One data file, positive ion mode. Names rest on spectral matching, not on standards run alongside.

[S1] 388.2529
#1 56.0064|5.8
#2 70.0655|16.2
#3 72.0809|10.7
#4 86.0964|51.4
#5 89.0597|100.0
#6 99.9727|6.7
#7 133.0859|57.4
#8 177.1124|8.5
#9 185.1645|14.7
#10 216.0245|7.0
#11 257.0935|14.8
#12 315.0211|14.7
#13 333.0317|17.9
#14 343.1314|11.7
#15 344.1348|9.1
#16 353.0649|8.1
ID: Composition C16H38NO9+; not identified further. Class: Organooxygen compounds. (p = 0.99). Retention 183 s.
Annotated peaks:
  m/z 89.0597 C4H9O2+
  m/z 133.0859 C6H13O3+
  m/z 177.1124 C8H17O4+

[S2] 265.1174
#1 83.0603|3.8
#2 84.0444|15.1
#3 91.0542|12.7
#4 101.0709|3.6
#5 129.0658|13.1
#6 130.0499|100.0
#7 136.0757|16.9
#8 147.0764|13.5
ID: Putatively Phenylacetylglutamine (C13H16N2O4, [M+H]+): N=C(O)CCC(N=C(O)Cc1ccccc1)C(=O)O. Compound class: Organic acids and derivatives / Carboxylic acids and derivatives. Retention 184 s.
Annotated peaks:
  m/z 83.0603 C4H7N2+
  m/z 84.0444 C4H6NO+
  m/z 91.0542 C7H7+ benzyl/tropylium
  m/z 101.0709 C4H9N2O+
  m/z 129.0658 C5H9N2O2+
  m/z 130.0499 C5H8NO3+ (*C(CCC(=N)O)C(=O)O)
  m/z 136.0757 C8H10NO+ (*N=C(O)Cc1ccccc1)
  m/z 147.0764 C5H11N2O3+

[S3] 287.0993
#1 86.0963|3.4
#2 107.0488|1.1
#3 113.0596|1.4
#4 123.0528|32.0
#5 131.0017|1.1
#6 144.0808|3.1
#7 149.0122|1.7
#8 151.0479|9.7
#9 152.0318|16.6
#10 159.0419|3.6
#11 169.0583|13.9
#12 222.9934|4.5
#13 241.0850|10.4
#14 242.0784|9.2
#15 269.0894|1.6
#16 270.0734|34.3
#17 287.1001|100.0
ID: Formula C13H16N2O4, ion [M+Na]+. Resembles Phenylacetylglutamine (N=C(O)CCC(N=C(O)Cc1ccccc1)C(=O)O) but not peak for peak; possibly an isomer. Compound class: Carboxylic acids and derivatives. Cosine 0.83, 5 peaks. Retention 185 s.
Annotated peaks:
  m/z 123.0528 C4H8N2NaO+
  m/z 151.0479 C5H8N2NaO2+
  m/z 152.0318 C5H7NNaO3+
  m/z 169.0583 C5H10N2NaO3+
  m/z 270.0734 C13H13NNaO4+
  m/z 287.1001 precursor

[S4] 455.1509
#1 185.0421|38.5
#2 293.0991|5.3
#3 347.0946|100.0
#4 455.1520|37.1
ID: Likely formula C19H28O11 ([M+Na]+, ion C19H28NaO11+). (p = 0.98). Retention 188 s.
Annotated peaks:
  m/z 185.0421 C6H10NaO5+
  m/z 293.0991 C13H18NaO6+
  m/z 347.0946 C12H20NaO10+
  m/z 455.1520 precursor
Ranked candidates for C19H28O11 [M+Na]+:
  Cc1ccc(OC2OC(CO)C(O)C(O)C2OC2OC(CO)C(O)C(O)C2O)cc1 (in silico) 11%
  OCC1OC(OC2C(CO)OC(OCc3ccccc3)C(O)C2O)C(O)C(O)C1O 5%
  not listed 84%

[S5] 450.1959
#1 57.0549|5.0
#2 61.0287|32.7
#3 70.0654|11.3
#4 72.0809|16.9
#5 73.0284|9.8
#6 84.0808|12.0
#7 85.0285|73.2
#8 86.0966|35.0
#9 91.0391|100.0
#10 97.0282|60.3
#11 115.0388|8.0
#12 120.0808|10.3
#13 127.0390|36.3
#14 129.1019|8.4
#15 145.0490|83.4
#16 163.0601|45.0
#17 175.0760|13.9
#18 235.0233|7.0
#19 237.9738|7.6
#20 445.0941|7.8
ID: Composition C19H32NO11+; not identified further. (p = 1.00). Retention 189 s.
Annotated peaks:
  m/z 61.0287 C2H5O2+
  m/z 73.0284 C3H5O2+
  m/z 85.0285 C4H5O2+
  m/z 91.0391 C3H7O3+
  m/z 97.0282 C5H5O2+
  m/z 115.0388 C5H7O3+
  m/z 127.0390 C6H7O3+
  m/z 145.0490 C6H9O4+
  m/z 163.0601 C6H11O5+
  m/z 175.0760 C11H11O2+
  m/z 235.0233 C11H7O6+

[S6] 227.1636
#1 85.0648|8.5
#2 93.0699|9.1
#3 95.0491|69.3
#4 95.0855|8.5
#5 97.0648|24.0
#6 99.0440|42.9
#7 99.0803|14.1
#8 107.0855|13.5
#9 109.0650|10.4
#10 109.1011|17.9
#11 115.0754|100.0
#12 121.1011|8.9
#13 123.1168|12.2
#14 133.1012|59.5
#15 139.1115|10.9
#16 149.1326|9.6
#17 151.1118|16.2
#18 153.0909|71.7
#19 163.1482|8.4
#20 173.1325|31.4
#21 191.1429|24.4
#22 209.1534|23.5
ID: Likely formula C13H22O3 ([M+H]+, ion C13H23O3+). (p = 0.90). Retention 193 s.
Annotated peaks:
  m/z 85.0648 C5H9O+
  m/z 93.0699 C7H9+
  m/z 95.0491 C6H7O+
  m/z 95.0855 C7H11+
  m/z 97.0648 C6H9O+
  m/z 99.0440 C5H7O2+
  m/z 99.0803 C6H11O+
  m/z 107.0855 C8H11+
  m/z 109.0650 C7H9O+
  m/z 109.1011 C8H13+
  m/z 115.0754 C6H11O2+
  m/z 121.1011 C9H13+
  m/z 123.1168 C9H15+
  m/z 133.1012 C10H13+
  m/z 139.1115 C9H15O+
  m/z 149.1326 C11H17+
  m/z 151.1118 C10H15O+
  m/z 153.0909 C9H13O2+
  m/z 163.1482 C12H19+
  m/z 173.1325 C13H17+
  m/z 191.1429 C13H19O+
  m/z 209.1534 C13H21O2+

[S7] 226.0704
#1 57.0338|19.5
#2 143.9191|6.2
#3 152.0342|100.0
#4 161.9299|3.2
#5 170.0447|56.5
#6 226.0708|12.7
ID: Likely formula C10H11NO5 ([M+H]+, ion C10H12NO5+). (p = 0.91). Retention 195 s.
Annotated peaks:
  m/z 57.0338 C3H5O+
  m/z 152.0342 C7H6NO3+
  m/z 170.0447 C7H8NO4+
  m/z 226.0708 precursor
Ranked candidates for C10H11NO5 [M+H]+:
  2,4-dihydroxy-3-(propanoylamino)benzoic acid, CCC(=O)Nc1c(O)ccc(C(=O)O)c1O 19%
  not listed 81%

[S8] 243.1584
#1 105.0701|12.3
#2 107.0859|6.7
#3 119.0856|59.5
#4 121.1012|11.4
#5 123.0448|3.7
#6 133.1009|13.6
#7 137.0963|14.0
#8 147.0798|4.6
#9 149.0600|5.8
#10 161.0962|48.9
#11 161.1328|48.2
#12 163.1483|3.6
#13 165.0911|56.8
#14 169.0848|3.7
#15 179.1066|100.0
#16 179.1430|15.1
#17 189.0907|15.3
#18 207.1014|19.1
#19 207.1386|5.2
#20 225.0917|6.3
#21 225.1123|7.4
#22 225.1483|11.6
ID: Likely formula C13H22O4 ([M+H]+, ion C13H23O4+). (p = 0.77). Retention 207 s.
Annotated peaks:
  m/z 105.0701 C8H9+
  m/z 107.0859 C8H11+
  m/z 119.0856 C9H11+
  m/z 121.1012 C9H13+
  m/z 133.1009 C10H13+
  m/z 137.0963 C9H13O+
  m/z 147.0798 C10H11O+
  m/z 161.0962 C11H13O+
  m/z 161.1328 C12H17+
  m/z 165.0911 C10H13O2+
  m/z 179.1066 C11H15O2+
  m/z 179.1430 C12H19O+
  m/z 207.1386 C13H19O2+
  m/z 225.1483 C13H21O3+

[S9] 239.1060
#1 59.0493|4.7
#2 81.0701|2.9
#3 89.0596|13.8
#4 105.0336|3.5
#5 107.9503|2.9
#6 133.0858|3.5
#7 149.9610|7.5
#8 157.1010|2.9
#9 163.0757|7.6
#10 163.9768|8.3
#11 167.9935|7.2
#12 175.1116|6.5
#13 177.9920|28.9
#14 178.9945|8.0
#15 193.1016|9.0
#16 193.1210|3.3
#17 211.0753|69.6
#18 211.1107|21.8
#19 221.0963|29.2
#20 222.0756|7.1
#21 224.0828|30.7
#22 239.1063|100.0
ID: Composition C16H15O2+; not identified further. (p = 1.00). Retention 208 s.
Annotated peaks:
  m/z 59.0493 C3H7O+
  m/z 81.0701 C6H9+
  m/z 105.0336 C7H5O+
  m/z 157.1010 C12H13+
  m/z 163.0757 C10H11O2+
  m/z 193.1016 C15H13+
  m/z 211.0753 C14H11O2+
  m/z 221.0963 C16H13O+
  m/z 224.0828 C15H12O2+•
  m/z 239.1063 precursor

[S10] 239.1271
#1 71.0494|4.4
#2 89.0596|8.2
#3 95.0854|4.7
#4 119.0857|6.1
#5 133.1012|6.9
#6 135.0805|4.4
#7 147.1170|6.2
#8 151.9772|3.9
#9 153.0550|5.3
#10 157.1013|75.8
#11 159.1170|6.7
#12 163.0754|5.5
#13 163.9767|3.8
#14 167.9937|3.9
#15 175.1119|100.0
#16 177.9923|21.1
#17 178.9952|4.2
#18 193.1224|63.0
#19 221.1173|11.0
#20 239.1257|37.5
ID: Likely formula C13H18O4 ([M+H]+, ion C13H19O4+). (p = 0.96). Retention 212 s.
Annotated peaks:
  m/z 71.0494 C4H7O+
  m/z 89.0596 C4H9O2+
  m/z 95.0854 C7H11+
  m/z 119.0857 C9H11+
  m/z 133.1012 C10H13+
  m/z 135.0805 C9H11O+
  m/z 147.1170 C11H15+
  m/z 153.0550 C8H9O3+
  m/z 157.1013 C12H13+
  m/z 159.1170 C12H15+
  m/z 163.0754 C10H11O2+
  m/z 175.1119 C12H15O+
  m/z 193.1224 C12H17O2+
  m/z 221.1173 C13H17O3+
  m/z 239.1257 precursor

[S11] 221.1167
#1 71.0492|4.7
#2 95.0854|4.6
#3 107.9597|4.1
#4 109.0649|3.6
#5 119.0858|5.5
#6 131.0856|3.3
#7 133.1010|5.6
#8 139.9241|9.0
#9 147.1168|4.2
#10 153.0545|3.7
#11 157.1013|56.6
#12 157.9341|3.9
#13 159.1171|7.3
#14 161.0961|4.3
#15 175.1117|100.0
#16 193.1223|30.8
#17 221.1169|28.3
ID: Composition C13H17O3+; not identified further. (p = 0.99). Retention 212 s.
Annotated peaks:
  m/z 71.0492 C4H7O+
  m/z 95.0854 C7H11+
  m/z 119.0858 C9H11+
  m/z 133.1010 C10H13+
  m/z 147.1168 C11H15+
  m/z 157.1013 C12H13+
  m/z 159.1171 C12H15+
  m/z 161.0961 C11H13O+
  m/z 175.1117 C12H15O+
  m/z 193.1223 C12H17O2+
  m/z 221.1169 precursor
Ranked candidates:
  CC12CCC(O)C(C)(C(=O)O)C1=CCCC2=O as [M+H-H2O]+ 6%
  CC1=C2CCCC3COC(=O)C23CCC1=O as [M+H]+ 4%
  not listed 90%

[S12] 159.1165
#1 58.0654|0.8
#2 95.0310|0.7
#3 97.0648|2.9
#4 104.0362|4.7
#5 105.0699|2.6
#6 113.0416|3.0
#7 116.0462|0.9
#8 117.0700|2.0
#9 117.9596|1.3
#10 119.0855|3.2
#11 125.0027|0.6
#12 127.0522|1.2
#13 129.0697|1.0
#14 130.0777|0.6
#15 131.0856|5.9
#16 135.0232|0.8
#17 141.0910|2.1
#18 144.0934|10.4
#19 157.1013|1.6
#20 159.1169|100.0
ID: Composition C12H15+; not identified further. May be an in-source fragment. (p = 0.96). Retention 214 s.
Annotated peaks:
  m/z 105.0699 C8H9+
  m/z 117.0700 C9H9+
  m/z 119.0855 C9H11+
  m/z 129.0697 C10H9+
  m/z 131.0856 C10H11+
  m/z 144.0934 C11H12+•
  m/z 159.1169 precursor

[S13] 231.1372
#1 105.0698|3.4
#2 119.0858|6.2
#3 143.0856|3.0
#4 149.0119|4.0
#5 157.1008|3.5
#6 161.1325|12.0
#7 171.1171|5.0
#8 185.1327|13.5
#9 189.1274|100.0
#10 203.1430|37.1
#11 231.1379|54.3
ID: Composition C15H19O2+; not identified further. (p = 1.00). Retention 216 s.
Annotated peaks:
  m/z 119.0858 C9H11+
  m/z 161.1325 C12H17+
  m/z 171.1171 C13H15+
  m/z 185.1327 C14H17+
  m/z 189.1274 C13H17O+
  m/z 203.1430 C14H19O+
  m/z 231.1379 precursor

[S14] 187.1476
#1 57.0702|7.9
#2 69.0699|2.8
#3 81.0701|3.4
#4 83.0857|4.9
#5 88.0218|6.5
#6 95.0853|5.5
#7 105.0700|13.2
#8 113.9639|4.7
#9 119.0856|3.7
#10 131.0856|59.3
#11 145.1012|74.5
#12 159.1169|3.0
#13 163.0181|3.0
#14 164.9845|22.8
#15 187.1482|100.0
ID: Composition C14H19+; not identified further. (p = 1.00). Retention 216 s.
Annotated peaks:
  m/z 57.0702 C4H9+
  m/z 81.0701 C6H9+
  m/z 83.0857 C6H11+
  m/z 95.0853 C7H11+
  m/z 105.0700 C8H9+
  m/z 119.0856 C9H11+
  m/z 131.0856 C10H11+
  m/z 145.1012 C11H13+
  m/z 187.1482 precursor

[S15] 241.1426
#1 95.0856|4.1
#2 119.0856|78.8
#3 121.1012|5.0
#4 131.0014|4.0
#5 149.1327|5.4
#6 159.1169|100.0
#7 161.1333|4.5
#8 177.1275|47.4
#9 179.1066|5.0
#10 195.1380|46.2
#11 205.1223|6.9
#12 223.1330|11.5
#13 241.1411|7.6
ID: Likely formula C13H20O4 ([M+H]+, ion C13H21O4+). (p = 0.82). Retention 217 s.
Annotated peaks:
  m/z 95.0856 C7H11+
  m/z 119.0856 C9H11+
  m/z 121.1012 C9H13+
  m/z 149.1327 C11H17+
  m/z 159.1169 C12H15+
  m/z 161.1333 C12H17+
  m/z 177.1275 C12H17O+
  m/z 179.1066 C11H15O2+
  m/z 195.1380 C12H19O2+
  m/z 205.1223 C13H17O2+
  m/z 223.1330 C13H19O3+
  m/z 241.1411 precursor

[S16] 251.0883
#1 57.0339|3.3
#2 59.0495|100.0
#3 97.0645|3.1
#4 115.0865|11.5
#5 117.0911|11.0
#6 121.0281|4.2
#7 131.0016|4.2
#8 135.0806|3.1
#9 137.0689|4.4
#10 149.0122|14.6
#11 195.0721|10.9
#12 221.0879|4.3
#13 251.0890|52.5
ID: Likely formula C11H16O5 ([M+Na]+, ion C11H16NaO5+). This ion alone may not settle the call. (p = 0.93). Retention 222 s.
Annotated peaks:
  m/z 59.0495 C3H7O+
  m/z 117.0911 C6H13O2+
  m/z 121.0281 C7H5O2+
  m/z 251.0890 precursor

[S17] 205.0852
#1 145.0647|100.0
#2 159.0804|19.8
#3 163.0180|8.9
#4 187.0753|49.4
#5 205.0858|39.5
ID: Composition C12H13O3+; not identified further. (p = 1.00). Retention 228 s.
Annotated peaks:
  m/z 145.0647 C10H9O+
  m/z 159.0804 C11H11O+
  m/z 187.0753 C12H11O2+
  m/z 205.0858 precursor

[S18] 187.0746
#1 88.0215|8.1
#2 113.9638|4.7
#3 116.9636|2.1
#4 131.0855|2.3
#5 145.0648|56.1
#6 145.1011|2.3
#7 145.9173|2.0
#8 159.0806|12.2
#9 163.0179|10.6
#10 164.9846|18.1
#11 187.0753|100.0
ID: Composition C12H11O2+; not identified further. (p = 0.99). Retention 228 s.
Annotated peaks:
  m/z 131.0855 C10H11+
  m/z 145.0648 C10H9O+
  m/z 159.0806 C11H11O+
  m/z 187.0753 precursor

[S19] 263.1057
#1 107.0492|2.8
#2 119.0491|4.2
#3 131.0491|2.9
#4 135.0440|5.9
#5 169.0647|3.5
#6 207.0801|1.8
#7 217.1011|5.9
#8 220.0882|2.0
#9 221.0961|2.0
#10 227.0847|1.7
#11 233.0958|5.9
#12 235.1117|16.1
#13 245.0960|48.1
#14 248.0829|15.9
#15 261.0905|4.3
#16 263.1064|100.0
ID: Composition C18H15O2+; not identified further. (p = 1.00). Retention 229 s.
Annotated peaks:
  m/z 107.0492 C7H7O+
  m/z 119.0491 C8H7O+
  m/z 131.0491 C9H7O+
  m/z 135.0440 C8H7O2+
  m/z 169.0647 C12H9O+
  m/z 217.1011 C17H13+
  m/z 221.0961 C16H13O+
  m/z 233.0958 C17H13O+
  m/z 235.1117 C17H15O+
  m/z 245.0960 C18H13O+
  m/z 248.0829 C17H12O2+•
  m/z 263.1064 precursor

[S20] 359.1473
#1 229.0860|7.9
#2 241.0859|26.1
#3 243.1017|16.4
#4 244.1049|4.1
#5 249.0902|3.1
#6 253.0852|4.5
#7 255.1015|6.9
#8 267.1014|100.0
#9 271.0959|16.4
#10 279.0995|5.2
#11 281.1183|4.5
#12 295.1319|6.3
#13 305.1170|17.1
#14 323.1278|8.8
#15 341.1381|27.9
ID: Likely formula C20H22O6 ([M+H]+, ion C20H23O6+). (p = 0.77). Retention 240 s.
Annotated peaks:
  m/z 229.0860 C14H13O3+
  m/z 241.0859 C15H13O3+
  m/z 243.1017 C15H15O3+
  m/z 253.0852 C16H13O3+
  m/z 255.1015 C16H15O3+
  m/z 267.1014 C17H15O3+
  m/z 271.0959 C16H15O4+
  m/z 295.1319 C19H19O3+
  m/z 305.1170 C20H17O3+
  m/z 323.1278 C20H19O4+
  m/z 341.1381 C20H21O5+

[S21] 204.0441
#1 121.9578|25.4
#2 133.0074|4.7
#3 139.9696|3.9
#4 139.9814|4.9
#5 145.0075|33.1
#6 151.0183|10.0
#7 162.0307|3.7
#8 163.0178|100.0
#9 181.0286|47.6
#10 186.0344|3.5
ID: No confident match or formula. Retention 250 s.

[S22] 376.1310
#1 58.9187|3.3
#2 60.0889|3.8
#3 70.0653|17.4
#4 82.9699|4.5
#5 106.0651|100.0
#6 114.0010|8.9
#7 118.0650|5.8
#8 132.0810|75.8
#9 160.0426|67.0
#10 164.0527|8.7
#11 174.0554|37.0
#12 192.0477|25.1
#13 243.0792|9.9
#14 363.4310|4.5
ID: Likely formula C18H21N3O4S ([M+H]+, ion C18H22N3O4S+). (p = 0.76). Retention 250 s.
Annotated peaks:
  m/z 70.0653 C4H8N+
  m/z 106.0651 C7H8N+
  m/z 114.0010 C4H4NOS+
  m/z 118.0650 C8H8N+
  m/z 132.0810 C9H10N+
  m/z 160.0426 C6H10NO2S+
  m/z 164.0527 C9H10NS+
  m/z 174.0554 C10H8NO2+
  m/z 192.0477 C10H10NOS+
  m/z 243.0792 C10H15N2O3S+

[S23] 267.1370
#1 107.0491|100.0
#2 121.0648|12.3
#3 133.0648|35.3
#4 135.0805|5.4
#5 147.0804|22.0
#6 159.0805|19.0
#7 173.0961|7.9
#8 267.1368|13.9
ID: Composition C18H19O2+; not identified further. (p = 1.00). Retention 253 s.
Annotated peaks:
  m/z 107.0491 C7H7O+
  m/z 121.0648 C8H9O+
  m/z 133.0648 C9H9O+
  m/z 135.0805 C9H11O+
  m/z 147.0804 C10H11O+
  m/z 159.0805 C11H11O+
  m/z 173.0961 C12H13O+
  m/z 267.1368 precursor

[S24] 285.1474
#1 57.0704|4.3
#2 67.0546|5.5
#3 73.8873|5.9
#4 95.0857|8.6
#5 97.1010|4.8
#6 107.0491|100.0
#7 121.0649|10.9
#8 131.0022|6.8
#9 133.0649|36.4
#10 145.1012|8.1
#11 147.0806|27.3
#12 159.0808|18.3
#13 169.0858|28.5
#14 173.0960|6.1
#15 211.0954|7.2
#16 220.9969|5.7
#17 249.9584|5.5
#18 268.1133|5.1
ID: Composition C18H21O3+; not identified further. (p = 1.00). Retention 254 s.
Annotated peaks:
  m/z 57.0704 C4H9+
  m/z 67.0546 C5H7+
  m/z 95.0857 C7H11+
  m/z 97.1010 C7H13+
  m/z 107.0491 C7H7O+
  m/z 121.0649 C8H9O+
  m/z 133.0649 C9H9O+
  m/z 145.1012 C11H13+
  m/z 147.0806 C10H11O+
  m/z 159.0808 C11H11O+
  m/z 169.0858 C9H13O3+
  m/z 173.0960 C12H13O+

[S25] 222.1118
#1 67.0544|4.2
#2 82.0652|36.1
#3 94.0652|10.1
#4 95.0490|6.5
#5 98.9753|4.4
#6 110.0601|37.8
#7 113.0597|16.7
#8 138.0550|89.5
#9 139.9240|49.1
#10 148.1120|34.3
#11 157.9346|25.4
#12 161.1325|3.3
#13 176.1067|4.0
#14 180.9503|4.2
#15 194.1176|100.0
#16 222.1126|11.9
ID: Composition C12H16NO3+; not identified further. (p = 0.99). Retention 258 s.
Annotated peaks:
  m/z 67.0544 C5H7+
  m/z 82.0652 C5H8N+
  m/z 94.0652 C6H8N+
  m/z 95.0490 C6H7O+
  m/z 110.0601 C6H8NO+
  m/z 113.0597 C6H9O2+
  m/z 138.0550 C7H8NO2+
  m/z 148.1120 C10H14N+
  m/z 194.1176 C11H16NO2+
  m/z 222.1126 precursor

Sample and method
Source: Mandrillus sphinx
Instrument: Q Exactive
Sample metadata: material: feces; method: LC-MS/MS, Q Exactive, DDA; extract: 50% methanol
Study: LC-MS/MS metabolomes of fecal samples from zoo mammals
Tags: Feces
Repository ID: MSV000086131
